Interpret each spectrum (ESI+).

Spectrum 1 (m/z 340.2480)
strong (>30%): 74.0970
medium (5-30%): 57.0706 [C4H9+] 58.0658 75.1002 123.1168
weak (<5%): 67.0548 81.0705 [C6H9+] 93.0702 95.0858 105.0698 107.0859 109.0649 109.1013 119.0852 121.1010 137.0599 140.1432 159.0807 159.1162 189.0906 265.1584 283.1688
ID: The ion is C19H34NO4+. Estimated probability 1.00. Retention time: 263 s.

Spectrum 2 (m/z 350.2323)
strong (>30%): 74.0970
medium (5-30%): 57.0706 [C4H9+] 81.0702 [C6H9+] 107.0858 [C8H11+] 121.1015 277.1797 [C17H25O3+ (loss of C3H7NO)]
weak (<5%): 75.1003 93.0703 95.0859 [C7H11+] 97.0650 109.0652 [C7H9O+] 109.1015 119.0857 133.1011 135.0802 141.0159 145.1010 149.0959 157.1011 159.1167 167.1066 333.2046
ID: The ion is C20H32NO4+. Estimated probability 1.00. Retention time: 222 s.

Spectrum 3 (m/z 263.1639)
strong (>30%): 81.0704 [C6H9+ (loss of C10H14O3)] 95.0859 [C7H11+ (loss of C9H12O3)] 107.0858 [C8H11+ (loss of C8H12O3)] 109.1014 [C8H13+ (loss of C8H10O3)] 119.0857 [C9H11+ (loss of C7H12O3)] 121.0649 [C8H9O+ (loss of C8H14O2)] 131.0856 133.0649 [C9H9O+ (loss of C7H14O2)] 135.0805 [C9H11O+ (loss of C7H12O2)] 143.0856 [C11H11+ (loss of C5H12O3)] 145.1007 147.0806 163.0753 [C10H11O2+ (loss of C6H12O)] 171.0806 171.1168 173.1321 199.1481 [C15H19+ (loss of CH2O2 + H2O)] 217.1221 [C14H17O2+ (loss of C2H6O)] 217.1584 [C15H21O+ (loss of CH2O2)] 227.1430 [C16H19O+ (loss of 2 H2O)] 245.1534 [C16H21O2+ (loss of H2O)] 263.1638 [C16H23O3+ (precursor)]
ID: The ion is C16H23O3+. Estimated probability 1.00. Retention time: 220 s.

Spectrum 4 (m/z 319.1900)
strong (>30%): 74.0970 81.0705 [C6H9+] 85.0655 [C5H9O+] 93.0704 [C7H9+] 95.0860 [C7H11+] 105.0700 [C8H9+] 107.0857 [C8H11+] 109.0649 [C7H9O+] 109.1014 [C8H13+] 119.0857 [C9H11+] 121.1011 133.1012 145.1008 147.0804 157.1013 159.1168 171.1167 173.1323 229.1586 [C16H21O+ (loss of C3H6O3)] 257.1530 [C17H21O2+ (loss of C2H6O2)] 301.2156 319.1888 [C19H27O4+ (precursor)]
ID: The ion is C19H27O4+. Estimated probability 0.98. Retention time: 240 s.

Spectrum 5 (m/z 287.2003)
strong (>30%): 81.0704 [C6H9+] 95.0859 [C7H11+ (loss of C12H16O2)] 105.0700 [C8H9+ (loss of C11H18O2)] 107.0494 [C7H7O+ (loss of C12H20O)] 107.0858 [C8H11+ (loss of C11H16O2)] 109.1015 [C8H13+ (loss of C11H14O2)] 133.0648 [C9H9O+ (loss of C10H18O)] 145.0650 [C10H9O+ (loss of C9H18O)] 145.1010 147.0803 159.0802 [C11H11O+ (loss of C8H16O)] 159.1165 173.0962 [C12H13O+ (loss of C7H14O)] 173.1320 187.1116 [C13H15O+ (loss of C6H12O)] 227.1428 [C16H19O+ (loss of C3H8O)] 229.1587 [C16H21O+ (loss of C3H6O)] 243.1385 [C16H19O2+ (loss of C3H8)] 269.1892 287.1997 [C19H27O2+ (precursor)]
medium (5-30%): 185.1326 [C14H17+ (loss of C5H10O2)] 213.1278 [C15H17O+ (loss of C4H10O)]
ID: The ion is C19H27O2+. Estimated probability 1.00. Retention time: 266 s.

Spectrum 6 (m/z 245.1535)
strong (>30%): 81.0706 [C6H9+ (loss of C10H12O2)] 93.0703 [C7H9+ (loss of C9H12O2)] 95.0860 [C7H11+ (loss of C9H10O2)] 105.0701 [C8H9+ (loss of C8H12O2)] 107.0858 [C8H11+ (loss of C8H10O2)] 109.1010 [C8H13+ (loss of C8H8O2)] 119.0860 [C9H11+ (loss of C7H10O2)] 121.1012 131.0855 143.0855 [C11H11+ (loss of C5H10O2)] 145.1013 157.1012 159.1167 171.1173 185.1329 [C14H17+ (loss of C2H4O2)] 187.1114 [C13H15O+ (loss of C3H6O)] 189.0912 [C12H13O2+ (loss of C4H8)] 199.1482 [C15H19+ (loss of CH2O2)] 201.1273 [C14H17O+ (loss of C2H4O)] 218.2131 227.1432 [C16H19O+ (loss of H2O)] 245.1530 [C16H21O2+ (precursor)]
ID: The ion is C16H21O2+. Estimated probability 0.99. May be an in-source fragment of scan 3. Retention time: 221 s.

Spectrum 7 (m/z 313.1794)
strong (>30%): 74.0970 107.0860 [C8H11+] 147.0803 159.0804 [C11H11O+ (loss of C9H14O2)] 185.0957 [C13H13O+ (loss of C7H12O2)] 187.1118 [C13H15O+ (loss of C7H10O2)] 267.1739 [C19H23O+ (loss of CH2O2)] 269.1893 313.1790 [C20H25O3+ (precursor)]
medium (5-30%): 81.0705 [C6H9+] 93.0702 [C7H9+] 95.0860 [C7H11+] 109.1014 [C8H13+] 121.1013 131.0859 145.0650 [C10H9O+ (loss of C10H16O2)] 145.1012 150.0767 157.1004 161.0962 [C11H13O+ (loss of C9H12O2)] 209.1326 [C16H17+ (loss of C4H8O3)] 211.1120 [C15H15O+ (loss of C5H10O2)]
ID: The ion is C20H25O3+. Estimated probability 1.00. Retention time: 232 s.

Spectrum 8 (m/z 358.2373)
strong (>30%): 60.0451 [C2H6NO+] 74.0970 [C4H12N+] 81.0704 [C6H9+] 95.0859 [C7H11+] 107.0858 [C8H11+] 121.1014 133.1012 147.0803 147.1167 187.1117 [C13H15O+ (loss of C9H17NO2)] 211.1479 [C16H19+ (loss of C6H13NO3)] 253.1943 299.1993 301.2155 358.2381 [C22H32NO3+ (precursor)]
medium (5-30%): 109.1014 [C8H13+] 131.0855 145.1012 155.0851 [C12H11+] 173.0963 [C12H13O+ (loss of C10H19NO2)] 271.2051 [C19H27O+ (loss of C3H5NO2)] 318.2422
ID: The ion is C22H32NO3+. Estimated probability 0.96. Retention time: 266 s.

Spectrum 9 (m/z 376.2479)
strong (>30%): 60.0451 253.1949 [C19H25+ (loss of C3H9NO4)]
medium (5-30%): 74.0970 107.0858 [C8H11+] 133.1012 149.0962 155.0856 [C12H11+] 159.1170 197.1324 [C15H17+ (loss of C7H17NO4)] 211.1482 [C16H19+ (loss of C6H15NO4)] 254.1983 299.2000 [C20H27O2+ (loss of C2H7NO2)] 300.1975 317.2097 376.2498 [C22H34NO4+ (precursor)]
weak (<5%): 58.0659 95.0860 [C7H11+] 109.1013 [C8H13+] 121.1013 147.1169 243.1373 [C16H19O2+ (loss of C6H15NO2)] 271.2057 [C19H27O+ (loss of C3H7NO3)]
ID: The ion is C22H34NO4+. Estimated probability 1.00. Retention time: 252 s.

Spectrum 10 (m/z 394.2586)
strong (>30%): 149.0961 271.2056 [C19H27O+ (loss of C3H9NO4)] 394.2591 [C22H36NO5+ (precursor)]
medium (5-30%): 60.0451 [C2H6NO+] 74.0970 [C4H12N+] 95.0859 [C7H11+] 109.1016 [C8H13+] 147.1170 150.0994 189.1274 [C13H17O+] 211.1478 [C16H19+ (loss of C6H17NO5)] 229.1585 [C16H21O+ (loss of C6H15NO4)] 243.2106 [C18H27+ (loss of C4H9NO5)] 253.1948 [C19H25+ (loss of C3H11NO5)] 272.2089 289.2159 [C19H29O2+ (loss of C3H7NO3)] 299.2002 [C20H27O2+ (loss of C2H9NO3)] 317.2108 [C20H29O3+ (loss of C2H7NO2)]
weak (<5%): 121.1014 133.1011 147.0805 161.1326 [C12H17+]
ID: The ion is C22H36NO5+. Class: Prenol lipids. Estimated probability 1.00. Retention time: 226 s.

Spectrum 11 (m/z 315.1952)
strong (>30%): 74.0970 81.0704 [C6H9+] 93.0703 [C7H9+] 95.0859 [C7H11+] 105.0701 [C8H9+] 107.0858 [C8H11+] 109.1015 [C8H13+] 119.0857 [C9H11+ (loss of C11H16O3)] 121.1012 131.0856 133.1012 145.1010 147.0803 147.1168 149.0961 161.0961 [C11H13O+ (loss of C9H14O2)] 187.1115 [C13H15O+ (loss of C7H12O2)] 213.1270 [C15H17O+ (loss of C5H10O2)] 251.1792 [C19H23+ (loss of CH2O2 + H2O)] 269.1892 315.1951 [C20H27O3+ (precursor)]
medium (5-30%): 171.1170
ID: The ion is C20H27O3+. Estimated probability 1.00. Retention time: 261 s.

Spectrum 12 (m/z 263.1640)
strong (>30%): 81.0704 [C6H9+ (loss of C10H14O3)] 93.0702 [C7H9+ (loss of C9H14O3)] 95.0859 [C7H11+ (loss of C9H12O3)] 105.0701 [C8H9+ (loss of C8H14O3)] 107.0858 [C8H11+ (loss of C8H12O3)] 109.0649 [C7H9O+ (loss of C9H14O2)] 119.0860 [C9H11+ (loss of C7H12O3)] 121.1013 123.0443 [C7H7O2+ (loss of C9H16O)] 131.0856 133.1010 135.1171 145.1013 149.0960 159.1175 163.1119 [C11H15O+ (loss of C5H8O2)] 181.1222 [C11H17O2+ (loss of C5H6O)] 189.1271 [C13H17O+ (loss of C3H6O2)] 217.1223 [C14H17O2+ (loss of C2H6O)] 217.1590 [C15H21O+ (loss of CH2O2)] 245.1536 [C16H21O2+ (loss of H2O)] 263.1640 [C16H23O3+ (precursor)]
ID: The ion is C16H23O3+. Estimated probability 1.00. Retention time: 260 s.
Possible structures (probability): CC1CCCC=CC2CC(O)CC2C(O)C=CC(=O)O1 as [M+H-H2O]+ 0.16; C=C1CCCC2(C)CC3(OC)OC(=O)C(C)=C3CC12 as [M+H]+ 0.03; not listed 0.81

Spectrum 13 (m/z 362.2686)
strong (>30%): 60.0450 211.1479 225.1636 267.2103 [C20H27+ (loss of C2H9NO3)] 285.2199 362.2712 [C22H36NO3+ (precursor)]
medium (5-30%): 74.0970 95.0858 [C7H11+] 107.0859 [C8H11+] 109.1014 [C8H13+] 133.1012 145.1012 149.0960 159.1168 167.1064 [C10H15O2+ (loss of C12H21NO)] 169.1011 [C13H13+ (loss of C9H23NO3)] 173.1324 197.1323 [C15H17+ (loss of C7H19NO3)] 199.1478 [C15H19+ (loss of C7H17NO3)] 201.1637 [C15H21+ (loss of C7H15NO3)] 229.1584 [C16H21O+ (loss of C6H15NO2)] 268.2136
ID: The ion is C22H36NO3+. Estimated probability 1.00. Retention time: 251 s.

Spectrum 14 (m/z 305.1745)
strong (>30%): 81.0705 [C6H9+] 93.0704 [C7H9+] 95.0859 [C7H11+] 105.0701 [C8H9+] 107.0858 [C8H11+ (loss of C10H14O4)] 119.0856 [C9H11+ (loss of C9H14O4)] 131.0854 133.1012 145.1013 157.1011 159.0806 [C11H11O+ (loss of C7H14O3)] 159.1173 171.1169 197.1322 [C15H17+ (loss of C3H8O4)] 201.1271 [C14H17O+ (loss of C4H8O3)] 215.1436 [C15H19O+ (loss of C3H6O3)] 217.1227 [C14H17O2+ (loss of C4H8O2)] 218.2739 241.1579 243.1384 [C16H19O2+ (loss of C2H6O2)] 259.1684 305.1740 [C18H25O4+ (precursor)]
ID: The ion is C18H25O4+. Estimated probability 1.00. Retention time: 223 s.

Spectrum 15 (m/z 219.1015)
strong (>30%): 131.0855 174.0674 [C11H10O2+•] 189.0908 [C12H13O2+ (loss of CH2O)] 201.0908 [C13H13O2+ (loss of H2O)] 219.1013 [C13H15O3+ (precursor)]
medium (5-30%): 129.0699 [C10H9+ (loss of C3H6O3)] 137.0596 [C8H9O2+ (loss of C5H6O)] 141.0697 [C11H9+ (loss of C2H6O3)] 157.0646 [C11H9O+ (loss of C2H6O2)] 158.0724 [C11H10O+•] 159.0803 [C11H11O+ (loss of C2H4O2)] 161.0965 [C11H13O+ (loss of C2H2O2)] 169.0642 [C12H9O+ (loss of CH6O2)] 170.0717 175.0740 186.0673 [C12H10O2+•] 190.0940 191.1073 [C12H15O2+ (loss of CO)] 202.0940
weak (<5%): 105.0702 [C8H9+ (loss of C5H6O3)] 131.0491 [C9H7O+ (loss of C4H8O2)] 132.0889
ID: The ion is C13H15O3+. Estimated probability 1.00. Retention time: 231 s.

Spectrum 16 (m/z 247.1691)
strong (>30%): 81.0705 [C6H9+ (loss of C10H14O2)] 93.0703 [C7H9+ (loss of C9H14O2)] 95.0497 [C6H7O+ (loss of C10H16O)] 95.0860 [C7H11+ (loss of C9H12O2)] 97.0652 [C6H9O+ (loss of C10H14O)] 105.0703 [C8H9+ (loss of C8H14O2)] 107.0859 [C8H11+ (loss of C8H12O2)] 109.0650 [C7H9O+ (loss of C9H14O)] 109.1012 [C8H13+ (loss of C8H10O2)] 119.0857 [C9H11+ (loss of C7H12O2)] 131.0859 133.1013 145.1011 147.0803 159.1169 161.0966 [C11H13O+ (loss of C5H10O)] 173.0960 [C12H13O+ (loss of C4H10O)] 185.1332 [C14H17+ (loss of C2H6O2)] 187.1114 [C13H15O+ (loss of C3H8O)] 203.1432 [C14H19O+ (loss of C2H4O)] 229.1582 [C16H21O+ (loss of H2O)] 247.1689 [C16H23O2+ (precursor)]
ID: The ion is C16H23O2+. Estimated probability 1.00. Retention time: 235 s.

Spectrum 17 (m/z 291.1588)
strong (>30%): 175.1116 [C12H15O+ (loss of C5H8O3)] 227.1428 [C16H19O+ (loss of CH2O2 + H2O)] 245.1533 [C16H21O2+ (loss of CH2O2)] 291.1585 [C17H23O4+ (precursor)]
medium (5-30%): 81.0704 [C6H9+] 97.0651 [C6H9O+ (loss of C11H14O3)] 107.0858 [C8H11+ (loss of C9H12O4)] 109.1014 [C8H13+ (loss of C9H10O4)] 121.0647 [C8H9O+ (loss of C9H14O3)] 135.0805 [C9H11O+ (loss of C8H12O3)] 147.1168 159.1169 163.0753 [C10H11O2+ (loss of C7H12O2)] 171.0801 [C12H11O+ (loss of C5H12O3)] 176.1149 185.1323 [C14H17+ (loss of C3H6O4)] 189.0910 [C12H13O2+ (loss of C5H10O2)] 199.1479 [C15H19+ (loss of C2H4O4)] 209.1326 [C16H17+ (loss of CH6O4)] 217.1582 [C15H21O+ (loss of C2H2O3)] 228.1464 273.1485 [C17H21O3+ (loss of H2O)]
ID: The ion is C17H23O4+. Estimated probability 1.00. Retention time: 227 s.

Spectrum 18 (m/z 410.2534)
strong (>30%): 74.0970 [C4H12N+] 410.2544 [C22H36NO6+ (precursor)]
medium (5-30%): 57.0706 [C4H9+] 58.0658 [C3H8N+] 60.0451 [C2H6NO+] 147.0804 227.1058 269.1899 [C19H25O+ (loss of C3H11NO5)] 315.1956 [C20H27O3+ (loss of C2H9NO3)]
weak (<5%): 75.1004 81.0705 95.0861 107.0496 107.0860 119.0860 121.1014 136.0616 [C4H10NO4+] 161.1327 209.1047 287.1997 332.2231 [C20H30NO3+ (loss of C2H6O3)] 392.2424
ID: The ion is C22H36NO6+. Estimated probability 0.99. Retention time: 237 s.

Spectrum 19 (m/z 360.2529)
strong (>30%): 74.0970 [C4H12N+] 81.0704 [C6H9+] 95.0860 [C7H11+] 107.0858 [C8H11+] 109.1015 [C8H13+] 119.0855 [C9H11+] 121.1014 131.0856 133.1010 145.1011 147.0802 147.1164 283.2052 [C20H27O+ (loss of C2H7NO2)] 285.2202 301.2149 360.2546 [C22H34NO3+ (precursor)]
medium (5-30%): 149.0960 157.1015 171.1163 175.1119 [C12H15O+ (loss of C10H19NO2)] 197.1330 [C15H17+ (loss of C7H17NO3)] 345.1287
ID: The ion is C22H34NO3+. Class: Prenol lipids. Estimated probability 1.00. Retention time: 233 s.

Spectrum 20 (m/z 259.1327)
strong (>30%): 159.0806 [C11H11O+ (loss of C5H8O2)] 171.1167 199.1114 [C14H15O+ (loss of C2H4O2)] 201.1272 [C14H17O+ (loss of C2H2O2)] 213.1272 [C15H17O+ (loss of CH2O2)] 223.1117 [C16H15O+ (loss of 2 H2O)] 241.1221 [C16H17O2+ (loss of H2O)] 259.1324 [C16H19O3+ (precursor)]
medium (5-30%): 95.0859 [C7H11+ (loss of C9H8O3)] 105.0703 [C8H9+ (loss of C8H10O3)] 119.0857 [C9H11+ (loss of C7H8O3)] 143.0856 [C11H11+ (loss of C5H8O3)] 145.1010 147.0805 157.1012 159.1171 161.0960 [C11H13O+ (loss of C5H6O2)] 173.0959 [C12H13O+ (loss of C4H6O2)] 173.1323 195.1167 [C15H15+ (loss of CH2O2 + H2O)] 215.1437 [C15H19O+ (loss of CO2)] 217.1227 [C14H17O2+ (loss of C2H2O)]
ID: The ion is C16H19O3+. Estimated probability 1.00. Retention time: 232 s.

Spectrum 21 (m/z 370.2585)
strong (>30%): 74.0970
medium (5-30%): 57.0705 [C4H9+] 107.0861 [C8H11+] 147.0803 315.1955
weak (<5%): 75.1004 81.0702 85.0652 91.0574 95.0857 109.0650 121.1013 131.0858 151.0392 161.0960 [C11H13O+] 167.1065 185.0962 201.0907 [C13H13O2+ (loss of C7H23NO3)] 267.1735 269.1895 313.1794 315.0817
ID: The ion is C20H36NO5+. Estimated probability 1.00. Retention time: 235 s.

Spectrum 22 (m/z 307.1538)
strong (>30%): 95.0859 [C7H11+] 99.0445 [C5H7O2+] 107.0858 [C8H11+] 121.1013 167.1068 [C10H15O2+ (loss of C7H8O3)] 189.1273 [C13H17O+ (loss of C4H6O4)] 217.1220 [C14H17O2+ (loss of C3H6O3)] 263.1279 [C15H19O4+ (loss of C2H4O)]
medium (5-30%): 74.0969 81.0702 [C6H9+] 93.0703 [C7H9+] 105.0702 [C8H9+] 109.0650 [C7H9O+ (loss of C10H14O4)] 109.1013 [C8H13+ (loss of C9H10O5)] 119.0856 [C9H11+ (loss of C8H12O5)] 145.1009 149.0959 159.1166 197.1326 [C15H17+ (loss of C2H6O5)] 215.1427 [C15H19O+ (loss of C2H4O4)] 243.1371 307.1559 [C17H23O5+ (precursor)]
ID: The ion is C17H23O5+. Estimated probability 1.00. Retention time: 264 s.
Possible structures for C17H22O5 [M+H]+ (probability): Tenulin, CC1CC2OC(=O)C3(C)C2C(OC3(C)O)C2(C)C(=O)C=CC12 0.34; CC1CCC23C4C(=O)OC2(C1)OC1OC(=O)C4C1(C)C3(C)C 0.08; not listed 0.58

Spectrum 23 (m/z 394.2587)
strong (>30%): 74.0970 [C4H12N+]
medium (5-30%): 57.0705 [C4H9+] 81.0704 [C6H9+] 107.0860 [C8H11+] 121.1015 149.0959 394.2568 [C22H36NO5+ (precursor)]
weak (<5%): 58.0657 60.0450 93.0701 [C7H9+] 95.0494 95.0859 [C7H11+] 109.1014 [C8H13+] 119.0860 [C9H11+] 133.1012 145.1008 147.1166 159.1166 187.1113 [C13H15O+] 219.8457 253.1950 271.2054
ID: The ion is C22H36NO5+. Class: Prenol lipids. Estimated probability 1.00. Retention time: 257 s.

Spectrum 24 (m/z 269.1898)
strong (>30%): 147.0804 269.1894 [C19H25O+ (precursor)]
medium (5-30%): 69.0704 [C5H9+] 81.0703 [C6H9+ (loss of C13H16O)] 95.0858 [C7H11+ (loss of C12H14O)] 107.0857 [C8H11+ (loss of C11H14O)] 109.1015 [C8H13+ (loss of C11H12O)] 119.0856 [C9H11+ (loss of C10H14O)] 131.0857 145.1012 157.1010 159.1166 169.1012 [C13H13+ (loss of C6H12O)] 171.1175 183.1170 [C14H15+ (loss of C5H10O)] 195.1163 [C15H15+ (loss of C4H10O)] 197.1322 [C15H17+ (loss of C4H8O)] 209.1326 [C16H17+ (loss of C3H8O)] 213.1276 [C15H17O+ (loss of C4H8)] 225.1639 [C17H21+ (loss of C2H4O)] 227.1423 251.1800 [C19H23+ (loss of H2O)]
ID: The ion is C19H25O+. Estimated probability 1.00. Retention time: 225 s.

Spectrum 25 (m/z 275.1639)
strong (>30%): 95.0861 [C7H11+ (loss of C10H12O3)] 107.0494 [C7H7O+ (loss of C10H16O2)] 109.0651 [C7H9O+ (loss of C10H14O2)] 121.1014 123.0805 [C8H11O+ (loss of C9H12O2)] 147.0804 159.1166 173.0961 [C12H13O+ (loss of C5H10O2)] 229.1587 [C16H21O+ (loss of CH2O2)] 231.1378 [C15H19O2+ (loss of C2H4O)] 275.1635 [C17H23O3+ (precursor)]
medium (5-30%): 81.0703 [C6H9+ (loss of C11H14O3)] 97.0652 [C6H9O+ (loss of C11H14O2)] 107.0857 [C8H11+ (loss of C9H12O3)] 109.1015 [C8H13+ (loss of C9H10O3)] 119.0857 [C9H11+ (loss of C8H12O3)] 131.0856 133.1012 145.1013 161.0966 [C11H13O+ (loss of C6H10O2)] 171.1169 231.1743 [C16H23O+ (loss of CO2)]
ID: The ion is C17H23O3+. Estimated probability 1.00. Retention time: 255 s.

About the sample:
Source given for the study: environmental samples
Mass spectrometer: Q Exactive HF
Preparation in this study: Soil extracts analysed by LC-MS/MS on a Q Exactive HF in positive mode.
Sample metadata: method: positive mode LC-MS/MS, Q Exactive HF; material: forest soil; setting: forest
Study: Tuebingen Forest Soil Meta-Metabolome
Accession: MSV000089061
